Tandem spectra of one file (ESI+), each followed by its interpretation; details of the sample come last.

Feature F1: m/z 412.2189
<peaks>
70.0658  4
72.0815  5 C4H10N+
84.0814  13 C5H10N+
116.0709  15 C5H10NO2+
129.1024  100 C6H13N2O+
130.1058  5
186.1239  7 C8H16N3O2+
297.1559  4 C13H21N4O4+
315.1664  4 C13H23N4O5+
412.2191  14 C18H30N5O6+ precursor
</peaks>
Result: C18H30N5O6+; most likely C18H29N5O6 as [M+H]+. No structure assigned. Class: Polypeptides. (p = 0.99). Retention 2.2 min.
Candidates for C18H29N5O6 [M+H]+, with the chance of each: 14% NCCCCC(NC(=O)CNC(=O)C1CCC(=O)N1)C(=O)N1CCCC1C(=O)O (in silico); 86% not listed

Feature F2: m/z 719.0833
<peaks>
119.0107  63 C5H4NaO2+
120.9664  78
137.0459  6 C5H5N4O+
159.0279  89
160.0312  3
216.9874  4
234.9979  95
236.0013  3
371.0364  100
372.0398  7
</peaks>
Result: Ion formula C20H26N8NaO16P2+; adduct and structure open. Class: Purine nucleotides. (p = 0.98). Retention 1.5 min.

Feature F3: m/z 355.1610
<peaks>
70.0658  17 C4H8N+
84.0450  28 C4H6NO+
91.0579  19
116.0709  100 C5H10NO2+
129.0660  32 C5H9N2O2+
195.0766  8 C9H11N2O3+
212.1031  9 C9H14N3O3+
227.1027  8 C10H15N2O4+
240.0979  9 C10H14N3O4+
285.0097  10
</peaks>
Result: C15H23N4O6+; most likely C15H22N4O6 as [M+H]+. No structure assigned. (p = 0.99). Retention 2.9 min.
Candidates for C15H22N4O6 [M+H]+, with the chance of each: 11% NC(=O)CCC(NC(=O)C1CCC(=O)N1)C(=O)N1CCCC1C(=O)O (in silico); 89% not listed

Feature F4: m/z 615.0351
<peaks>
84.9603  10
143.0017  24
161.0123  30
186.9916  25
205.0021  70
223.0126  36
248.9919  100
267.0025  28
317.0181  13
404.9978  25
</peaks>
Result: Unknown. Retention 2.0 min.

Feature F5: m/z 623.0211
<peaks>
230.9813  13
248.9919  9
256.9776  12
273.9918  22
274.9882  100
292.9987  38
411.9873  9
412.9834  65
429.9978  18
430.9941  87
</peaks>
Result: No confident match or formula. Retention 2.0 min.

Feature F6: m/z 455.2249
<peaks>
110.0716  100 C5H8N3+
129.0185  5 C5H5O4+
194.0926  8 C9H12N3O2+
197.1286  6 C10H17N2O2+
215.1392  6 C10H19N2O3+
221.1034  10
239.1139  31
249.0983  18
267.1088  48 C11H15N4O4+
362.1823  18 C17H24N5O4+
</peaks>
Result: C19H31N6O7+; most likely C19H30N6O7 as [M+H]+. No structure assigned. Class: Polypeptides. (p = 0.95). Retention 2.7 min.

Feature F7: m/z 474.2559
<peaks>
70.0658  18 C4H8N+
72.0815  33 C4H10N+
86.0970  100 C5H12N+
148.0606  16 C5H10NO4+
185.1650  73 C10H21N2O+
203.0664  28 C7H11N2O5+
213.1599  25 C11H21N2O2+
228.0504  27 C9H10NO6+
245.0770  47 C9H13N2O6+
262.1035  42 C9H16N3O6+
</peaks>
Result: C20H36N5O8+; most likely C20H35N5O8 as [M+H]+. No structure assigned. Class: Polypeptides. (p = 0.98). Retention 3.1 min.
Candidates for C20H35N5O8 [M+H]+, with the chance of each: 13% CC(C)CC(NC(=O)C(N)C(C)C)C(=O)NC(CC(N)=O)C(=O)NC(CCC(=O)O)C(=O)O (in silico); 87% not listed

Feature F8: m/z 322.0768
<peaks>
70.0658  29 C4H8N+
84.0450  85 C4H6NO+
84.0814  44 C5H10N+
102.0554  38 C4H8NO2+
130.0501  55 C5H8NO3+
174.0398  28 C6H8NO5+
194.0450  64 C9H8NO4+
212.0555  100 C9H10NO5+
240.0503  51 C10H10NO6+
299.0618  34
</peaks>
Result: C11H16NO10+; most likely C11H15NO10 as [M+H]+. No structure assigned. Class: Carboxylic acids and derivatives. (p = 0.95). Retention 1.8 min.
Candidates for C11H15NO10 [M+H]+, with the chance of each: 30% O=C(O)CCC(NC(=O)CC(O)(CC(=O)O)C(=O)O)C(=O)O; 23% O=C(O)CCC(NC(=O)C(O)(CC(=O)O)CC(=O)O)C(=O)O; 5% NC(CCC(=O)O)C(=O)OC(CC(=O)O)(CC(=O)O)C(=O)O; 42% not listed

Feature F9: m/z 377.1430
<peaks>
123.0531  3
138.0526  3
234.0849  21 C9H13N3NaO3+
249.0845  4
262.0798  26 C10H13N3NaO4+
263.0638  5 C10H12N2NaO5+
280.0903  100 C10H15N3NaO5+
281.0937  9
360.1165  5 C15H19N3NaO6+
377.1430  69 C15H22N4NaO6+ precursor
</peaks>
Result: C15H22N4NaO6+; most likely C15H22N4O6 as [M+Na]+. No structure assigned. Class: Polypeptides. (p = 0.99). Retention 2.9 min.
Candidates for C15H22N4O6 [M+Na]+, with the chance of each: 19% NC(=O)CCC(NC(=O)C1CCC(=O)N1)C(=O)N1CCCC1C(=O)O (in silico); 81% not listed

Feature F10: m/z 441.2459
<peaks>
70.0658  17 C4H8N+
110.0716  100 C5H8N3+
136.0758  30 C8H10NO+
178.1340  13 C10H16N3+
217.1706  27 C14H21N2+
217.1771  13 C8H21N6O+
217.1784  14 C8H21N6O+
223.1554  72
251.1503  69
304.1768  21
</peaks>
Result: C19H33N6O6+; most likely C19H32N6O6 as [M+H]+. No structure assigned. Class: Polypeptides. (p = 0.94). Retention 2.6 min.
Candidates for C19H32N6O6 [M+H]+, with the chance of each: 9% CC(C)CC(NC(=O)C(N)Cc1cnc[nH]1)C(=O)NC(C)C(=O)NC(C(=O)O)C(C)O (in silico); 3% CCC(C)C(NC(=O)C(N)Cc1cnc[nH]1)C(=O)NC(C)C(=O)NC(C(=O)O)C(C)O (in silico); 88% not listed

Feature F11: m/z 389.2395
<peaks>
72.0814  97 C4H10N+
86.0970  9 C5H12N+
120.0658  21 C4H10NO3+
171.1129  9 C8H15N2O2+
171.1493  100 C9H19N2O+
172.1527  7
173.0922  28 C7H13N2O3+
191.1027  21 C7H15N2O4+
199.1442  52 C10H19N2O2+
217.1313  8
</peaks>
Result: C17H33N4O6+; most likely C17H32N4O6 as [M+H]+. No structure assigned. Class: Polypeptides. (p = 0.99). Retention 2.8 min.
Candidates for C17H32N4O6 [M+H]+, with the chance of each: 21% CC(NC(=O)C(NC(=O)C(N)C(C)C)C(C)C)C(=O)NC(C(=O)O)C(C)O (in silico); 5% CC(N)C(=O)NC(C(=O)NC(C(=O)NC(C(=O)O)C(C)O)C(C)C)C(C)C; 74% not listed

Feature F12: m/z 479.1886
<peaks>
110.0716  100 C5H8N3+
116.0709  12 C5H10NO2+
156.0769  8 C6H10N3O2+
235.1190  8
318.1197  10
336.1302  33 C14H18N5O5+
346.1146  6 C15H16N5O5+
364.1251  43 C15H18N5O6+
382.1357  17 C15H20N5O7+
479.1886  15 C20H27N6O8+ precursor
</peaks>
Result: C20H27N6O8+; most likely C20H26N6O8 as [M+H]+. No structure assigned. Class: Polypeptides. (p = 0.97). Retention 2.4 min.
Candidates for C20H26N6O8 [M+H]+, with the chance of each: 13% O=C(O)CC(NC(=O)C1CCC(=O)N1)C(=O)NC(Cc1cnc[nH]1)C(=O)N1CCCC1C(=O)O (in silico); 87% not listed

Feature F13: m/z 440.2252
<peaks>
110.0716  100 C5H8N3+
111.0749  4
200.1394  14 C9H18N3O2+
207.0877  18
224.1142  4
228.1343  7 C10H18N3O3+
235.0825  12 C10H11N4O3+
252.1090  32 C10H14N5O3+
347.1825  9 C16H23N6O3+
440.2251  4 C18H30N7O6+ precursor
</peaks>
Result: C18H30N7O6+; most likely C18H29N7O6 as [M+H]+. No structure assigned. Class: Polypeptides. (p = 1.00). Retention 2.4 min.
Candidates for C18H29N7O6 [M+H]+, with the chance of each: 19% CC(C)CC(NC(=O)C(CC(N)=O)NC(=O)C(N)Cc1cnc[nH]1)C(=O)NCC(=O)O (in silico); 4% CCC(C)C(NC(=O)C(CC(N)=O)NC(=O)C(N)Cc1cnc[nH]1)C(=O)NCC(=O)O (in silico); 77% not listed

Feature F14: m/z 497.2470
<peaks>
110.0717  18 C5H8N3+
167.0929  30
178.0612  33 C8H8N3O2+
195.0878  100
200.1395  15 C9H18N3O2+
217.0762  16 C15H9N2+
217.0846  10 C9H9N6O+
217.0859  10 C13H13O3+
291.1201  18
309.1307  27 C12H17N6O4+
</peaks>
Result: C20H33N8O7+; most likely C20H32N8O7 as [M+H]+. No structure assigned. Class: Polypeptides. (p = 0.98). Retention 2.6 min.

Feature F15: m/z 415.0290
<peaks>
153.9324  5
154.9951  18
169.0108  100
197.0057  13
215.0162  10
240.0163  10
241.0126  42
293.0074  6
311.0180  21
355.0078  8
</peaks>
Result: Not annotated. Retention 2.1 min.

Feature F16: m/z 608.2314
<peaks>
70.0658  54 C4H8N+
110.0717  100 C5H8N3+
218.2784  15
245.1133  83 C10H17N2O5+
246.1167  11
318.1197  9
336.1302  38
364.1252  62
365.1286  11
608.2313  26 C25H34N7O11+ precursor
</peaks>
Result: C25H34N7O11+; most likely C25H33N7O11 as [M+H]+. No structure assigned. Class: Polypeptides. (p = 0.99). Retention 2.6 min.
Candidates for C25H33N7O11 [M+H]+, with the chance of each: 10% O=C(O)CCC(NC(=O)C1CCCN1C(=O)C(Cc1cnc[nH]1)NC(=O)C(CC(=O)O)NC(=O)C1CCC(=O)N1)C(=O)O (in silico); 90% not listed

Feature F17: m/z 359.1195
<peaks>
84.0450  100 C4H6NO+
88.0399  10 C3H6NO2+
129.1024  8 C6H13N2O+
134.0449  26 C4H8NO4+
181.0609  29 C8H9N2O3+
209.0558  12 C9H9N2O4+
226.0823  12 C9H12N3O4+
237.0871  10 C11H13N2O4+
252.0979  15 C11H14N3O4+
324.0827  13 C13H14N3O7+
</peaks>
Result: C13H19N4O8+; most likely C13H18N4O8 as [M+H]+. No structure assigned. Class: Peptidomimetics. (p = 0.99). Retention 1.7 min.
Candidates for C13H18N4O8 [M+H]+, with the chance of each: 21% NC(=O)CC(NC(=O)C1CCC(=O)N1)C(=O)NC(CC(=O)O)C(=O)O (in silico); 79% not listed

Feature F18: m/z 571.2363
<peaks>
70.0658  27 C4H8N+
116.0709  15 C5H10NO2+
185.0558  5 C7H9N2O4+
213.1235  100 C10H17N2O3+
214.1268  6
218.0247  10
218.0298  6 C7H8NO7+
218.0311  5
230.0772  11 C8H12N3O5+
303.3303  5
</peaks>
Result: Ion formula C23H35N6O11+; adduct and structure open. Class: Polypeptides. (p = 0.99). Retention 2.6 min.

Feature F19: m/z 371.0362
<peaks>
119.0107  80 C5H4NaO2+
120.0140  3
120.9664  100
158.0439  6
159.0279  62
160.0312  3
234.9979  28
371.0365  4 C10H13N4NaO8P+ precursor
</peaks>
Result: Level 2: Inosine-5'-monophosphate | C10H13N4O8P | [M+Na]+ | O=P(O)(O)OCC1OC(n2cnc3c(O)ncnc32)C(O)C1O. Class: Nucleosides, nucleotides, and analogues > Purine nucleotides. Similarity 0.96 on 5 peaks. Retention 1.6 min.

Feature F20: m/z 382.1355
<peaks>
110.0716  63 C5H8N3+
156.0268  11
156.0769  34 C6H10N3O2+
176.0820  19 C9H10N3O+
221.1033  100
222.1067  10
248.0642  23 C6H10N5O6+
249.0982  62
266.0748  13 C6H12N5O7+
382.1357  21 C15H20N5O7+ precursor
</peaks>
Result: C15H20N5O7+; most likely C15H19N5O7 as [M+H]+. No structure assigned. (p = 0.95). Retention 1.6 min.
Candidates for C15H19N5O7 [M+H]+, with the chance of each: 12% O=C(O)CC(NC(=O)C1CCC(=O)N1)C(=O)NC(Cc1cnc[nH]1)C(=O)O (in silico); 88% not listed

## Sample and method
Sample origin: Vipera
MS platform: Q Exactive HF
Study design: Top-down proteomics of venoms from twelve Turkish viper species. Each venom was analysed native and after reduction with TCEP to characterise venom proteoforms including disulfide-bonded ones.
Preparation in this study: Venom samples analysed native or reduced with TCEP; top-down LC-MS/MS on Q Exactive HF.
Material: venom
Treatment: native (not reduced)
Data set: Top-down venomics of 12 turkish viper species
Tags: Venom, Top-down proteomics, Top-down venomics
MassIVE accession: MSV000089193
